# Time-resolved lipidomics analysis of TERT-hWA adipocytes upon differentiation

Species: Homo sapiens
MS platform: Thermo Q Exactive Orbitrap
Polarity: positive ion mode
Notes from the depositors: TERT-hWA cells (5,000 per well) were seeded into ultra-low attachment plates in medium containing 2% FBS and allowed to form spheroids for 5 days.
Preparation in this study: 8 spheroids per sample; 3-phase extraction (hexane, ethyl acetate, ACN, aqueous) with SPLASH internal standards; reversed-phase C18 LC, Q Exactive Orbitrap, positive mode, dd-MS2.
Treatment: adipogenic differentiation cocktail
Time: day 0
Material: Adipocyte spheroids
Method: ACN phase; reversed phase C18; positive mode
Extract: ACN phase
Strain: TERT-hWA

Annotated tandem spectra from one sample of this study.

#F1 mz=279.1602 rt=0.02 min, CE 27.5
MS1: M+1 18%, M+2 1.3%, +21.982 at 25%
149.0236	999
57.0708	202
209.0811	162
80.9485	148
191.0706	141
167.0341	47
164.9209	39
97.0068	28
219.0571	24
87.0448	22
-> Likely formula C16H22O4 ([M+H]+, ion C16H23O4+). Likely class: Benzene and substituted derivatives. (p = 0.95).
Candidates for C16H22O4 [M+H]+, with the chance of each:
- 0.06 2-O-pentan-2-yl 1-O-propyl benzene-1,2-dicarboxylate, CCCOC(=O)c1ccccc1C(=O)OC(C)CCC
- 0.04 Dibutyl phthalate, CCCCOC(=O)c1ccccc1C(=O)OCCCC
- 0.03 Diisobutyl phthalate, CC(C)COC(=O)c1ccccc1C(=O)OCC(C)C
- 0.87 something else
Peak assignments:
- 57.0708 C4H9+
- 149.0236 C8H5O3+
- 167.0341 C8H7O4+
- 191.0706 C11H11O3+ loss of C5H12O
- 209.0811 C11H13O4+ loss of C5H10

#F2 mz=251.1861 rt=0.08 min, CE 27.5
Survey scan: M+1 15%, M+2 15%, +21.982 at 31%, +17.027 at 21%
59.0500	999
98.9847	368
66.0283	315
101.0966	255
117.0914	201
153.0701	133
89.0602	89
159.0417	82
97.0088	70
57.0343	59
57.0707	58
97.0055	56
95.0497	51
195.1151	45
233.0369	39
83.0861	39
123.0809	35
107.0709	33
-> Likely formula C12H26O5 ([M+H]+, ion C12H27O5+). Likely class: Organooxygen compounds. (p = 0.95).
Candidates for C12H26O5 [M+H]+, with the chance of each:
- 0.31 Tetrapropylene glycol, CC(O)COC(C)COC(C)COC(C)CO
- 0.06 1-[2-[2-(2-hydroxypropoxy)propoxy]propoxy]propan-2-ol, CC(O)COCC(C)OCC(C)OCC(C)O
- 0.05 3-[3-[3-(3-hydroxypropoxy)propoxy]propoxy]propan-1-ol, OCCCOCCCOCCCOCCCO
- 0.03 CC(O)COC(C)COCC(C)OCC(C)O
- 0.55 something else
Peak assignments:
- 57.0343 C3H5O+
- 57.0707 C4H9+
- 59.0500 C3H7O+
- 89.0602 C4H9O2+
- 95.0497 C6H7O+
- 101.0966 C6H13O+
- 117.0914 C6H13O2+

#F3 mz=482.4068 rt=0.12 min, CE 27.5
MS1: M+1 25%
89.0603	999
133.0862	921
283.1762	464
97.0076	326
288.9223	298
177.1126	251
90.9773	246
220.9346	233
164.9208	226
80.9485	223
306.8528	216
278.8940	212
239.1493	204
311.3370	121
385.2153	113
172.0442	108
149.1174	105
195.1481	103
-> Likely formula C25H52O7 ([M+NH4]+, ion C25H56NO7+). (p = 0.95).
Candidates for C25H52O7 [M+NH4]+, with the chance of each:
- 0.29 CCCCCCCCCCCCCOCCOCCOCCOCCOCCOCCO
- 0.04 CC(C)CCCCCCCCCCOCCOCCOCCOCCOCCOCCO
- 0.04 CCCCCCCCCCCC(C)OCCOCCOCCOCCOCCOCCO (in silico)
- 0.63 something else
Peak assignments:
- 149.1174 C7H17O3+
- 239.1493 C10H23O6+
- 283.1762 C12H27O7+

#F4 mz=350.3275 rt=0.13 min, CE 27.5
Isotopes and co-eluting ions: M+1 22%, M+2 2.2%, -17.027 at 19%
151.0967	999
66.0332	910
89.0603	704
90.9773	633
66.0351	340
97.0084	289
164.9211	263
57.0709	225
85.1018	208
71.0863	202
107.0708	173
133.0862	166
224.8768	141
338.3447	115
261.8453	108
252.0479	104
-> Ion formula C19H44NO4+; adduct and structure open. Likely class: Organooxygen compounds. (p = 0.95).
Peak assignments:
- 57.0709 C4H9+
- 71.0863 C5H11+
- 85.1018 C6H13+
- 107.0708 C4H11O3+
- 151.0967 C6H15O4+

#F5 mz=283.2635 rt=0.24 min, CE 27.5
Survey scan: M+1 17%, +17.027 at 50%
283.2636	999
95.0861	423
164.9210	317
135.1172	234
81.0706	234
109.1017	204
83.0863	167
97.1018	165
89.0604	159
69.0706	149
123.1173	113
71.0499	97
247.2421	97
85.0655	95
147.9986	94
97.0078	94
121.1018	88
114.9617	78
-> Likely formula C18H34O2 ([M+H]+, ion C18H35O2+). (p = 0.91).
Peak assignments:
- 69.0706 C5H9+
- 71.0499 C4H7O+
- 81.0706 C6H9+
- 83.0863 C6H11+
- 85.0655 C5H9O+
- 95.0861 C7H11+
- 97.1018 C7H13+
- 109.1017 C8H13+
- 121.1018 C9H13+
- 123.1173 C9H15+
- 135.1172 C10H15+
- 247.2421 C18H31+ loss of 2 H2O
- 283.2636 precursor

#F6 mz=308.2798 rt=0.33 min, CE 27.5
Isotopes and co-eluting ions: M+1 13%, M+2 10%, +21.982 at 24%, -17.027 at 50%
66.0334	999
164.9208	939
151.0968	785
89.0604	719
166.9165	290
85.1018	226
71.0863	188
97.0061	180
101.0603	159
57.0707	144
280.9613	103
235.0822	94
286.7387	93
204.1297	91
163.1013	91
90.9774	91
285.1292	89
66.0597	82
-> Ion formula C16H38NO4+; adduct and structure open. Likely class: Organooxygen compounds. (p = 0.93).
Peak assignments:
- 57.0707 C4H9+
- 71.0863 C5H11+
- 85.1018 C6H13+
- 101.0603 C5H9O2+
- 151.0968 C6H15O4+

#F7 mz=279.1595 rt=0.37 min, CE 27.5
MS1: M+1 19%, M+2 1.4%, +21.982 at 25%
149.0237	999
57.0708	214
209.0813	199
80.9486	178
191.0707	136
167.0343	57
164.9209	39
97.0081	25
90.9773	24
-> Likely formula C16H22O4 ([M+H]+, ion C16H23O4+). Likely class: Benzene and substituted derivatives. (p = 0.94).
Candidates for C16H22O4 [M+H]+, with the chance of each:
- 0.06 2-O-pentan-2-yl 1-O-propyl benzene-1,2-dicarboxylate, CCCOC(=O)c1ccccc1C(=O)OC(C)CCC
- 0.04 Dibutyl phthalate, CCCCOC(=O)c1ccccc1C(=O)OCCCC
- 0.03 Diisobutyl phthalate, CC(C)COC(=O)c1ccccc1C(=O)OCC(C)C
- 0.87 something else
Peak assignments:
- 57.0708 C4H9+
- 149.0237 C8H5O3+
- 167.0343 C8H7O4+
- 191.0707 C11H11O3+ loss of C5H12O
- 209.0813 C11H13O4+ loss of C5H10

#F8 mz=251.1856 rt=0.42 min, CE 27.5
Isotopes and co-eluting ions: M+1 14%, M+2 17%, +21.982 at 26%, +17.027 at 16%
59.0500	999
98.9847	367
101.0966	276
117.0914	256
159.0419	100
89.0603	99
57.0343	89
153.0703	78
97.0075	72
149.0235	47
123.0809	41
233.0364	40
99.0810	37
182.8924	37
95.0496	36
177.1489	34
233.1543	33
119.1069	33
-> Likely formula C12H26O5 ([M+H]+, ion C12H27O5+). Likely class: Organooxygen compounds. (p = 0.97).
Candidates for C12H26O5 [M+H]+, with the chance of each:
- 0.31 Tetrapropylene glycol, CC(O)COC(C)COC(C)COC(C)CO
- 0.06 1-[2-[2-(2-hydroxypropoxy)propoxy]propoxy]propan-2-ol, CC(O)COCC(C)OCC(C)OCC(C)O
- 0.05 3-[3-[3-(3-hydroxypropoxy)propoxy]propoxy]propan-1-ol, OCCCOCCCOCCCOCCCO
- 0.03 CC(O)COC(C)COCC(C)OCC(C)O
- 0.55 something else
Peak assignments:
- 57.0343 C3H5O+
- 59.0500 C3H7O+
- 89.0603 C4H9O2+
- 101.0966 C6H13O+
- 117.0914 C6H13O2+
- 123.0809 C8H11O+
